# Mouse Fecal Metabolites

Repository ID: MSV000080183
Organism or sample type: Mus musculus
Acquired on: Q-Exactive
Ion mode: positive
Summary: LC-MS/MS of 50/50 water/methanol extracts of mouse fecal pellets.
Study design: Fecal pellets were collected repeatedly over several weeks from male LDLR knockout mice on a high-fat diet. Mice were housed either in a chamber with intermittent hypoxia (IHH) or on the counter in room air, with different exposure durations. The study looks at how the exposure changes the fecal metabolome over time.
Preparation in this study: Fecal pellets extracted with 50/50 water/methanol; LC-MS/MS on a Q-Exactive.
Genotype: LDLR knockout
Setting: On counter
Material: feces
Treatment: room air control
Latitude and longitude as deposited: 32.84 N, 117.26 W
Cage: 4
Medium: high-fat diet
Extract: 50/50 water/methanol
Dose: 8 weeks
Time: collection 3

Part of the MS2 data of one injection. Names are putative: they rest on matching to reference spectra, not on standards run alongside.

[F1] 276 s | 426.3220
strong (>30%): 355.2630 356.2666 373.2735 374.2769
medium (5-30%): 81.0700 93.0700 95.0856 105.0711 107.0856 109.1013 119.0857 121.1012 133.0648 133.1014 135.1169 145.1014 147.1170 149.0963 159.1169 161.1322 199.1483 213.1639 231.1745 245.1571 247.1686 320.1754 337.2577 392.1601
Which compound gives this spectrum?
cholic acid, CC(CCC(=O)O)C1CCC2C3C(O)CC4CC(O)CCC4(C)C3CC(O)C12C or a close isomer (C24H40O5, [M+NH4]+). Class: Steroids and steroid derivatives.
Possible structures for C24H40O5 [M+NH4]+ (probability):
  cholic acid, CC(CCC(=O)O)C1CCC2C3C(O)CC4CC(O)CCC4(C)C3CC(O)C12C (0.44)
  Muricholic acid, CC(CCC(=O)O)C1CCC2C3C(O)C(O)C4CC(O)CCC4(C)C3CCC12C (0.10)
  CC(CCC(=O)O)C1C(O)CC2C3C(O)CC4CCCCC4(C)C3CC(O)C21C (0.07)
  CC(CCC(=O)O)C1CC(O)C2C3CCC4CC(O)CCC4(C)C3C(O)CC12C (0.05)
  1,3,12-Trihydroxycholan-24-oic acid, CC(CCC(=O)O)C1CCC2C3CCC4CC(O)CC(O)C4(C)C3CC(O)C12C (0.04)
  something else (0.30)

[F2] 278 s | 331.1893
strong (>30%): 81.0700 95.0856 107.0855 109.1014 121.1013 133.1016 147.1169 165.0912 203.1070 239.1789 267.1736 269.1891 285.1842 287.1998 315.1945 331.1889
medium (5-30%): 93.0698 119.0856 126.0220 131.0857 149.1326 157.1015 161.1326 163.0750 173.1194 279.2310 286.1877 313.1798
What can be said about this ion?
C20H27O4+; most likely C20H26O4 as [M+H]+. No structure assigned.

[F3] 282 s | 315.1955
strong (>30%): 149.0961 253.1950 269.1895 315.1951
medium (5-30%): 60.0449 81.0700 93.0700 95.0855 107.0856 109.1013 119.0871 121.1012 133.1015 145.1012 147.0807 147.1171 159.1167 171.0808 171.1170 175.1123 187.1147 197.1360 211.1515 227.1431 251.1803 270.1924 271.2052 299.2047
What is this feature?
The ion is C20H27O3+.
Possible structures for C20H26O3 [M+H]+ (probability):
  CC(C)c1ccc2c(c1)C(=O)CC1C(C)(C(=O)O)CCCC21C (0.06)
  12-Oxograndiflorenic acid, C=C1CC23CCC4C(C)(C(=O)O)CCCC4(C)C2=CC(=O)C1C3 (0.04)
  something else (0.90)

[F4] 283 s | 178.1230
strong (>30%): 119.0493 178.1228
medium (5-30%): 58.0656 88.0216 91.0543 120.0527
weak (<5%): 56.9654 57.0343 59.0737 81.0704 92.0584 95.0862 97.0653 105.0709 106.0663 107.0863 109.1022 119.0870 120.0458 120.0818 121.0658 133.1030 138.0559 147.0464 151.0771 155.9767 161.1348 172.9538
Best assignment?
The ion is C11H16NO+.
Possible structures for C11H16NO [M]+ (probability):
  (3-formylphenyl)methyl-trimethylazanium, C[N+](C)(C)Cc1cccc(C=O)c1 (0.28)
  (2-formylphenyl)methyl-trimethylazanium, C[N+](C)(C)Cc1ccccc1C=O (0.27)
  trimethyl(phenacyl)azanium, C[N+](C)(C)CC(=O)c1ccccc1 (0.16)
  (4-formylphenyl)methyl-trimethylazanium, C[N+](C)(C)Cc1ccc(C=O)cc1 (0.04)
  something else (0.25)

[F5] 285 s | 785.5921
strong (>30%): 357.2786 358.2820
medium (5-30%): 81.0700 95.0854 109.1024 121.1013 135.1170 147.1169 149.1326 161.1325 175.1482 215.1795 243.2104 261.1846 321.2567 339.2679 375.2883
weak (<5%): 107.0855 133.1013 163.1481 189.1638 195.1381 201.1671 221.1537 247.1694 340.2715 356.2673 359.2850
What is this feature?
The ion is C48H81O8+. Class: Steroids and steroid derivatives.
Possible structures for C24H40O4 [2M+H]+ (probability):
  Deoxycholic acid, CC(CCC(=O)O)C1CCC2C3CCC4CC(O)CCC4(C)C3CC(O)C12C (0.30)
  ChenoDeoxyCholic acid, CC(CCC(=O)O)C1CCC2C3C(O)CC4CC(O)CCC4(C)C3CCC12C (0.13)
  Hyodeoxycholic acid, CC(CCC(=O)O)C1CCC2C3CC(O)C4CC(O)CCC4(C)C3CCC12C (0.05)
  CC(CCC(=O)O)C1CCC2C3CCC4CC(O)CCC4(C)C3C(O)CC12C (0.04)
  1beta,3alpha-Dihydroxy-5beta-cholan-24-oic Acid, CC(CCC(=O)O)C1CCC2C3CCC4CC(O)CC(O)C4(C)C3CCC12C (0.03)
  something else (0.45)

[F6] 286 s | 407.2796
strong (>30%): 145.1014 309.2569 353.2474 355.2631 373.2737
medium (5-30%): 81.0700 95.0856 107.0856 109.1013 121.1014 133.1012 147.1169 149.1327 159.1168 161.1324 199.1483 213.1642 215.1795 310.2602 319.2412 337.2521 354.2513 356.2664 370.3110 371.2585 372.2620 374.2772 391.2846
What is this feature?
Fragment formulas: 371.2585 C24H35O3+, 353.2474 C24H33O2+, 309.2569 C23H33+, 145.1014 C11H13+. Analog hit: 12-Ketolithocholic acid | CC(CCC(=O)O)C1CCC2C3CCC4CC(O)CCC4(C)C3CC(=O)C12C | [M+H]+ | delta +15.9949 | +O. Ion C24H39O5+, neutral C24H38O5. Suggests an extra oxygen (hydroxylated or oxidized form). The scaffold is a hypothesis.

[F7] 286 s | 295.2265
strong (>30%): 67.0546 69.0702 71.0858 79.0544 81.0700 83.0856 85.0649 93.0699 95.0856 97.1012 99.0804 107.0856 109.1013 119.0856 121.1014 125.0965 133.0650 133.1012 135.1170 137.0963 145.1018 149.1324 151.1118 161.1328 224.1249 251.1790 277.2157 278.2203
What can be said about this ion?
The ion is C18H31O3+.

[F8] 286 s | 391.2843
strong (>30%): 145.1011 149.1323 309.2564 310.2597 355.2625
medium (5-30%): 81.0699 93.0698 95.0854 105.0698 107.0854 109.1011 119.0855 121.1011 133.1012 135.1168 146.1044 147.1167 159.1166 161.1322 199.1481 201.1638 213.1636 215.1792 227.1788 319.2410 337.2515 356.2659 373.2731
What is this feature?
Level 2: 12-Ketolithocholic acid | C24H38O4 | [M+H]+ | CC(CCC(=O)O)C1CCC2C3CCC4CC(O)CCC4(C)C3CC(=O)C12C. Class: Lipids and lipid-like molecules > Steroids and steroid derivatives. Co-elutes with F6, which gives this ion as a fragment: possibly formed in the source.
